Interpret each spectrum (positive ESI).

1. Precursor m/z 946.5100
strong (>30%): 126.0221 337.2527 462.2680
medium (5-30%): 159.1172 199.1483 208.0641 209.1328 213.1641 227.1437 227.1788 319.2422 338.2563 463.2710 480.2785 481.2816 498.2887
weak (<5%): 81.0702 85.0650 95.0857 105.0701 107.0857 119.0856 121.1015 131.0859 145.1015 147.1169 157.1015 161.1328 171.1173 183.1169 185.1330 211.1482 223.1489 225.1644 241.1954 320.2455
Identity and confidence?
Not annotated. RT 2.7 min.

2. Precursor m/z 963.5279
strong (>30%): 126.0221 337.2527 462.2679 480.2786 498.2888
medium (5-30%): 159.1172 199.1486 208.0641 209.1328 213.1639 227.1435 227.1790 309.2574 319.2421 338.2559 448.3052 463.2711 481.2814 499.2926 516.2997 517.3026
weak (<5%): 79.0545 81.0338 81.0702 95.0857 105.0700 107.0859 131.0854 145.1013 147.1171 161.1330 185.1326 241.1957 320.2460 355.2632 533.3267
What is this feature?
Unassigned. RT 2.7 min.

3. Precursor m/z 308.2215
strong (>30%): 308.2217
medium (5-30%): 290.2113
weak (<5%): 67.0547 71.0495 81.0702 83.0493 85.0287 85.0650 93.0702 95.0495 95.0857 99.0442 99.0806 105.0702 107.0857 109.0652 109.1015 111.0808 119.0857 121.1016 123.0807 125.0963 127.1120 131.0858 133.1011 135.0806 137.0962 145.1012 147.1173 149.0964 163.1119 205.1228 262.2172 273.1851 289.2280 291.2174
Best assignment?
The ion is C18H30NO3+. Estimated probability 0.99. RT 2.8 min.
Peak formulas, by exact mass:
- 308.2217 = precursor
- 290.2113 = C18H28NO2+ loss of H2O
- 262.2172 = C17H28NO+ loss of CH2O2
- 125.0963 = C8H13O+
- 123.0807 = C8H11O+
- 109.0652 = C7H9O+
- 107.0857 = C8H11+
- 99.0442 = C5H7O2+
- 95.0857 = C7H11+
- 81.0702 = C6H9+

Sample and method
Species: Homo sapiens
MS platform: Q Exactive
Extract: ethanol-water (9:1)
Method: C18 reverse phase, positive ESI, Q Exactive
Time: day 5
Material: feces
Keywords: SEED, untargeted metabolomics, fecal
